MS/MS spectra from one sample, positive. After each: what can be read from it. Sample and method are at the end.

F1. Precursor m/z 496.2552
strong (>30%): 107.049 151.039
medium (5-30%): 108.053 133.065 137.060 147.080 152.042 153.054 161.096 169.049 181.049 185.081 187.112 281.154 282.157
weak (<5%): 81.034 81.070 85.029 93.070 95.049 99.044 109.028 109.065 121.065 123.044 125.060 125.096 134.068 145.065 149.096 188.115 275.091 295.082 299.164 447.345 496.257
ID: Ion C25H38NO9+, likely [M+NH4]+ of C25H34O9; structure open. tR 2.9 min.
Candidates for C25H34O9 [M+NH4]+, with the chance of each: OCC1OC(OC(CCc2ccc(O)cc2)CC(O)CCc2ccc(O)cc2)C(O)C(O)C1O: 0.52; OCC1OC(OC(CCc2ccc(O)cc2)C(O)CCCc2ccc(O)cc2)C(O)C(O)C1O: 0.06; something else: 0.42
Peak formulas, by exact mass: 95.049 C6H7O+; 107.049 C7H7O+; 121.065 C8H9O+; 133.065 C9H9O+; 137.060 C8H9O2+; 147.080 C10H11O+; 151.039 C8H7O3+; 153.054 C8H9O3+; 161.096 C11H13O+; 169.049 C8H9O4+; 181.049 C9H9O4+; 185.081 C9H13O4+; 187.112 C13H15O+; 295.082 C14H15O7+; 496.257 C25H38NO9+ precursor

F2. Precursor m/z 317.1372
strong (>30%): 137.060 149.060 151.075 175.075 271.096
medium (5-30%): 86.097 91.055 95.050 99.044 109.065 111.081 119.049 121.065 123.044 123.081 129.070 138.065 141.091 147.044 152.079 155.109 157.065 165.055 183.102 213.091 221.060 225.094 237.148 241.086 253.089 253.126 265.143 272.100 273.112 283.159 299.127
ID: The ion is C18H21O5+. tR 2.3 min.
Peak formulas, by exact mass: 91.055 C7H7+; 95.050 C6H7O+; 99.044 C5H7O2+; 109.065 C7H9O+; 111.081 C7H11O+; 119.049 C8H7O+; 121.065 C8H9O+; 123.044 C7H7O2+; 129.070 C10H9+; 137.060 C8H9O2+; 141.091 C8H13O2+; 147.044 C9H7O2+; 149.060 C9H9O2+; 151.075 C9H11O2+; 157.065 C11H9O+; 165.055 C9H9O3+; 175.075 C11H11O2+; 183.102 C10H15O3+; 213.091 C14H13O2+; 221.060 C15H9O2+ (C3H12O3 lost); 241.086 C15H13O3+ (C3H8O2 lost); 271.096 C16H15O4+ (C2H6O lost); 273.112 C16H17O4+ (C2H4O lost); 299.127 C18H19O4+ (H2O lost)

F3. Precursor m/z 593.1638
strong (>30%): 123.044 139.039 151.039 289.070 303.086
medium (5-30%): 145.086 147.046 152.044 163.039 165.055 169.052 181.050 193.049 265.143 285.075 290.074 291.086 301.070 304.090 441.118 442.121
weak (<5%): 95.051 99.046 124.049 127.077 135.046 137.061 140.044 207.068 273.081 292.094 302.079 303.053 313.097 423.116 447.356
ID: Ion C31H29O12+, likely [M+H]+ of C31H28O12; structure open. Class: Flavonoids. tR 3.0 min.
Candidates for C31H28O12 [M+H]+, with the chance of each: 8,8'-Methylenebiscatechin, Oc1ccc(C2Oc3c(Cc4c(O)cc(O)c5c4OC(c4ccc(O)c(O)c4)C(O)C5)c(O)cc(O)c3CC2O)cc1O: 0.10; Oc1ccc(C2Oc3cc(O)c(Cc4c(O)cc(O)c5c4OC(c4ccc(O)c(O)c4)C(O)C5)c(O)c3CC2O)cc1O: 0.09; Oc1ccc(C2Oc3cc(O)c(Cc4c(O)cc5c(c4O)CC(O)C(c4ccc(O)c(O)c4)O5)c(O)c3CC2O)cc1O: 0.08; something else: 0.73
Peak formulas, by exact mass: 123.044 C7H7O2+; 139.039 C7H7O3+; 145.086 C7H13O3+; 151.039 C8H7O3+; 163.039 C9H7O3+; 165.055 C9H9O3+; 181.050 C9H9O4+; 193.049 C10H9O4+; 265.143 C15H21O4+; 285.075 C16H13O5+; 289.070 C15H13O6+; 291.086 C15H15O6+; 301.070 C16H13O6+; 303.086 C16H15O6+; 441.118 C23H21O9+

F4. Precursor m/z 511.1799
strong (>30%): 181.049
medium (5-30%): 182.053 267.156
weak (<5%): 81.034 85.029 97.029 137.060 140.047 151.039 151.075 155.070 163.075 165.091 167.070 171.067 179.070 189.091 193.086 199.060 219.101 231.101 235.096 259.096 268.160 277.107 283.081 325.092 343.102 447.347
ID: The ion is C24H31O12+. Class: Tannins. tR 2.6 min.
Peak formulas, by exact mass: 181.049 C9H9O4+; 199.060 C9H11O5+

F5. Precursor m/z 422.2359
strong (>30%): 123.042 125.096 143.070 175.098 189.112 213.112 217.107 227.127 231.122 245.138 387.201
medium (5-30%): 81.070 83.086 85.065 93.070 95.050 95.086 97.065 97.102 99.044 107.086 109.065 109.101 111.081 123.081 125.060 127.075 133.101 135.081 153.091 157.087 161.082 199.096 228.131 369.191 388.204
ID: The ion is C19H36NO9+. Class: Glycerolipids. tR 3.6 min.
Peak formulas, by exact mass: 81.070 C6H9+; 83.086 C6H11+; 85.065 C5H9O+; 93.070 C7H9+; 95.050 C6H7O+; 95.086 C7H11+; 97.065 C6H9O+; 97.102 C7H13+; 99.044 C5H7O2+; 107.086 C8H11+; 109.065 C7H9O+; 109.101 C8H13+; 111.081 C7H11O+; 125.060 C7H9O2+; 127.075 C7H11O2+; 143.070 C7H11O3+; 175.098 C11H13NO+•; 189.112 C9H17O4+; 199.096 C10H15O4+; 213.112 C11H17O4+; 217.107 C10H17O5+; 227.127 C12H19O4+; 231.122 C11H19O5+; 245.138 C12H21O5+; 369.191 C19H29O7+ (2 H2O + NH3 lost); 387.201 C19H31O8+ (H2O + NH3 lost)

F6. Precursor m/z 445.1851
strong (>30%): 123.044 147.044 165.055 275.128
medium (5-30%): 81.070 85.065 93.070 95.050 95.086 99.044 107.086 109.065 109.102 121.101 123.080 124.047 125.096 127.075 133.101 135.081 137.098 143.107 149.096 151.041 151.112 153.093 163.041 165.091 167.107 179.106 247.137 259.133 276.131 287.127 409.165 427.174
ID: Level 4: C24H29O8+. tR 3.4 min.
Peak formulas, by exact mass: 81.070 C6H9+; 85.065 C5H9O+; 93.070 C7H9+; 95.050 C6H7O+; 95.086 C7H11+; 99.044 C5H7O2+; 107.086 C8H11+; 109.065 C7H9O+; 109.102 C8H13+; 123.044 C7H7O2+; 127.075 C7H11O2+; 143.107 C8H15O2+; 147.044 C9H7O2+; 151.112 C10H15O+; 165.055 C9H9O3+; 165.091 C10H13O2+; 167.107 C10H15O2+; 179.106 C11H15O2+; 259.133 C16H19O3+; 275.128 C16H19O4+; 287.127 C17H19O4+; 409.165 C24H25O6+ (2 H2O lost); 427.174 C24H27O7+ (H2O lost)

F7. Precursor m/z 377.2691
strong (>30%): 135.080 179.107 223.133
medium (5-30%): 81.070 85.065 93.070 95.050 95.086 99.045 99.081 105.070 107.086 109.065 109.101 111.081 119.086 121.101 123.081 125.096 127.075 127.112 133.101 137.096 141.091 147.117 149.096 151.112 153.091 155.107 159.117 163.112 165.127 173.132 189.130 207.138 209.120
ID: Best ion formula, uncertain: C23H37O4+. tR 4.1 min.
Peak formulas, by exact mass: 81.070 C6H9+; 85.065 C5H9O+; 93.070 C7H9+; 95.050 C6H7O+; 95.086 C7H11+; 99.045 C5H7O2+; 99.081 C6H11O+; 105.070 C8H9+; 107.086 C8H11+; 109.065 C7H9O+; 109.101 C8H13+; 111.081 C7H11O+; 119.086 C9H11+; 127.075 C7H11O2+; 127.112 C8H15O+; 137.096 C9H13O+; 141.091 C8H13O2+; 147.117 C11H15+; 151.112 C10H15O+; 155.107 C9H15O2+; 159.117 C12H15+; 163.112 C11H15O+; 165.127 C11H17O+; 173.132 C13H17+; 179.107 C11H15O2+; 207.138 C13H19O2+; 223.133 C13H19O3+

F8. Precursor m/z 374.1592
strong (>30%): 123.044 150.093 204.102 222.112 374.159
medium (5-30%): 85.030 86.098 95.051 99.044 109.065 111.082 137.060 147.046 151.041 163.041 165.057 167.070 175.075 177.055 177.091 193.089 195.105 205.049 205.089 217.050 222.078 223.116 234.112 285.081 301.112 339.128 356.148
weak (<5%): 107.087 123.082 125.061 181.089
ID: Ion C20H24NO6+, likely [M+H]+ of C20H23NO6; structure open. tR 2.2 min.
Peak formulas, by exact mass: 99.044 C5H7O2+; 109.065 C7H9O+; 123.044 C7H7O2+; 137.060 C8H9O2+; 167.070 C9H11O3+; 175.075 C11H11O2+; 177.055 C10H9O3+; 177.091 C11H13O2+; 204.102 C12H14NO2+; 205.049 C11H9O4+; 217.050 C12H9O4+; 222.112 C12H16NO3+; 234.112 C13H16NO3+; 356.148 C20H22NO5+ (H2O lost); 374.159 C20H24NO6+ precursor

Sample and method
Listed for the study as a whole: Homo sapiens, environmental samples
Mass spectrometer: Orbitrap (Q-Exactive)
Study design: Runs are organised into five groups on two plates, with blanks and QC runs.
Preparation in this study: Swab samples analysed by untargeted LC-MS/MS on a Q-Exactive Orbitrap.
Material: swab
